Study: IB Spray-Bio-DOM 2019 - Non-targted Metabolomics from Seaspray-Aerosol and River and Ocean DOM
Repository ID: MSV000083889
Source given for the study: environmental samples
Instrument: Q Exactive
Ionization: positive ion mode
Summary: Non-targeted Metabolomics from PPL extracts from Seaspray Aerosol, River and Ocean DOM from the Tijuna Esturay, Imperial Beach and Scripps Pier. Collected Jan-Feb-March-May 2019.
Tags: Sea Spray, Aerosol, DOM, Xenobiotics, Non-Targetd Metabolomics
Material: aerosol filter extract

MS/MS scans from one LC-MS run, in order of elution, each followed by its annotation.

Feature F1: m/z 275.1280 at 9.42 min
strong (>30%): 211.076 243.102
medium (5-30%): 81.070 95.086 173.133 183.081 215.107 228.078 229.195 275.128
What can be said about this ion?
Ion formula C16H19O4+; adduct and structure open.
Peak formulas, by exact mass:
  m/z 81.070 C6H9+
  m/z 95.086 C7H11+
  m/z 173.133 C13H17+
  m/z 183.081 C13H11O+ loss of C3H8O3
  m/z 211.076 C14H11O2+ loss of C2H8O2
  m/z 215.107 C14H15O2+ loss of C2H4O2
  m/z 228.078 C14H12O3+•
  m/z 243.102 C15H15O3+ loss of CH4O
  m/z 275.128 C16H19O4+ (precursor)

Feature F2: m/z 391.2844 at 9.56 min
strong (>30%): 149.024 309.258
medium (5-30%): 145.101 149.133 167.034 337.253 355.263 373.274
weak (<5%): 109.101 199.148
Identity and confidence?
Formula C24H38O4, ion [M+H]+. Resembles 12-Ketolithocholic acid (CC(CCC(=O)O)C1CCC2C3CCC4CC(O)CCC4(C)C3CC(=O)C12C) but not peak for peak; possibly an isomer.
Peak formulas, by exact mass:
  m/z 109.101 C8H13+
  m/z 145.101 C11H13+
  m/z 149.024 C8H5O3+
  m/z 149.133 C11H17+
  m/z 167.034 C8H7O4+
  m/z 199.148 C15H19+
  m/z 309.258 C23H33+ loss of CH6O4
  m/z 337.253 C24H33O+ loss of 3 H2O
  m/z 355.263 C24H35O2+ loss of 2 H2O
  m/z 373.274 C24H37O3+ loss of H2O

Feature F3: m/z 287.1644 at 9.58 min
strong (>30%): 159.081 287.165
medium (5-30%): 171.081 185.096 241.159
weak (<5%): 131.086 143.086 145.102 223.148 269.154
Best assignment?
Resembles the [M+H]+ spectrum of 1,4a-dimethyl-9-oxo-7-propan-2-yl-3,4,10,10a-tetrahydro-2H-phenanthrene-1-carboxylic acid (CC(C)c1ccc2c(c1)C(=O)CC1C(C)(C(=O)O)CCCC21C, m/z 315.1955); the precursor differs by -C2H4. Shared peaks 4, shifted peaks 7. So [M+H]+ of C18H22O3. The link is tentative.
Peak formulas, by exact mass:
  m/z 131.086 C10H11+
  m/z 145.102 C11H13+
  m/z 159.081 C11H11O+
  m/z 171.081 C12H11O+
  m/z 185.096 C13H13O+
  m/z 223.148 C17H19+ loss of CH2O2 + H2O
  m/z 241.159 C17H21O+ loss of CH2O2
  m/z 287.165 C18H23O3+ (precursor)

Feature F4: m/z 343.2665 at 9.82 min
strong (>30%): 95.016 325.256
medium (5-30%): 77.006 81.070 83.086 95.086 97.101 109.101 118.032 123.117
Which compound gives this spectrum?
Best ion formula, uncertain: C20H39O2S+.
Peak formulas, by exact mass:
  m/z 77.006 C2H5OS+
  m/z 81.070 C6H9+
  m/z 83.086 C6H11+
  m/z 95.016 C2H7O2S+
  m/z 95.086 C7H11+
  m/z 97.101 C7H13+
  m/z 109.101 C8H13+
  m/z 123.117 C9H15+
  m/z 325.256 C20H37OS+ loss of H2O

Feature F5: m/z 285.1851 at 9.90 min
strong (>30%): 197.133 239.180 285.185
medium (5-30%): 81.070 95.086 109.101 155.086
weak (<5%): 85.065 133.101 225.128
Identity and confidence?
Ion formula C19H25O2+; adduct and structure open.
Peak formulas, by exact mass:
  m/z 81.070 C6H9+
  m/z 85.065 C5H9O+
  m/z 95.086 C7H11+
  m/z 109.101 C8H13+
  m/z 133.101 C10H13+
  m/z 155.086 C12H11+
  m/z 197.133 C15H17+ loss of C4H8O2
  m/z 239.180 C18H23+ loss of CH2O2
  m/z 285.185 C19H25O2+ (precursor)

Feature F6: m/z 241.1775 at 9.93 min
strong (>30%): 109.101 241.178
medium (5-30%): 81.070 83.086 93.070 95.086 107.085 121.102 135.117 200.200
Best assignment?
C12H26NaO3+; most likely C12H26O3 as [M+Na]+. No structure assigned. Another ion of the same compound would help confirm this.
Peak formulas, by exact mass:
  m/z 81.070 C6H9+
  m/z 83.086 C6H11+
  m/z 93.070 C7H9+
  m/z 95.086 C7H11+
  m/z 107.085 C8H11+
  m/z 109.101 C8H13+
  m/z 121.102 C9H13+
  m/z 135.117 C10H15+
  m/z 241.178 C12H26NaO3+ (precursor)

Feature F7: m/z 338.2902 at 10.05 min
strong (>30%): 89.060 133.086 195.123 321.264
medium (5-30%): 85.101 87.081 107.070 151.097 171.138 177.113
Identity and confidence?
C17H40NO5+; most likely C17H36O5 as [M+NH4]+. No structure assigned.
Possible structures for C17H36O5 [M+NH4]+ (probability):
  2-[2-[2-(2-nonoxyethoxy)ethoxy]ethoxy]ethanol, CCCCCCCCCOCCOCCOCCOCCO 0.34
  2-[2-[2-[2-(7-methyloctoxy)ethoxy]ethoxy]ethoxy]ethanol, CC(C)CCCCCCOCCOCCOCCOCCO 0.06
  not listed 0.60
Peak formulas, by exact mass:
  m/z 85.101 C6H13+
  m/z 87.081 C5H11O+
  m/z 107.070 C4H11O3+
  m/z 151.097 C6H15O4+
  m/z 171.138 C10H19O2+
  m/z 195.123 C8H19O5+
  m/z 321.264 C17H37O5+ loss of NH3

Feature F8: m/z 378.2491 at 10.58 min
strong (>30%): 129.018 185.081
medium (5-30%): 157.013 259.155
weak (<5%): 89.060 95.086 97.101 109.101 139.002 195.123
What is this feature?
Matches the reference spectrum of Tributyl citrate. Formula C18H32O7, ion [M+NH4]+, structure CCCCOC(=O)CC(O)(CC(=O)OCCCC)C(=O)OCCCC.
Peak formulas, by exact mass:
  m/z 129.018 C5H5O4+
  m/z 157.013 C6H5O5+
  m/z 185.081 C9H13O4+
  m/z 259.155 C13H23O5+

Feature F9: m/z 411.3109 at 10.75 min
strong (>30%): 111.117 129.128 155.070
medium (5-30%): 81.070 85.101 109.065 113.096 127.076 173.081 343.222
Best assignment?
Ion formula C24H43O5+; adduct and structure open.
Peak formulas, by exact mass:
  m/z 81.070 C6H9+
  m/z 85.101 C6H13+
  m/z 109.065 C7H9O+
  m/z 111.117 C8H15+
  m/z 113.096 C7H13O+
  m/z 127.076 C7H11O2+
  m/z 129.128 C8H17O+
  m/z 155.070 C8H11O3+
  m/z 173.081 C8H13O4+

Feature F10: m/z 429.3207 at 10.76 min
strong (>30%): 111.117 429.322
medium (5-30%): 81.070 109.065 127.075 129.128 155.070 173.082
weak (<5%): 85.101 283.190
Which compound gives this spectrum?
Best ion formula, uncertain: C24H45O6+. Another ion of the same compound would help confirm this.
Peak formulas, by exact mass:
  m/z 81.070 C6H9+
  m/z 85.101 C6H13+
  m/z 109.065 C7H9O+
  m/z 111.117 C8H15+
  m/z 127.075 C7H11O2+
  m/z 129.128 C8H17O+
  m/z 155.070 C8H11O3+
  m/z 173.082 C8H13O4+
  m/z 283.190 C16H27O4+
  m/z 429.322 C24H45O6+ (precursor)

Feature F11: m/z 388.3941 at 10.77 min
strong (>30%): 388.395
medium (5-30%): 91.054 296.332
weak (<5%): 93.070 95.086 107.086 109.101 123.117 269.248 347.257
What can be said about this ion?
Ion formula C27H50N+; adduct and structure open.
Peak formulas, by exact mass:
  m/z 91.054 C7H7+
  m/z 123.117 C9H15+
  m/z 296.332 C20H42N+ loss of C7H8
  m/z 388.395 C27H50N+ (precursor)
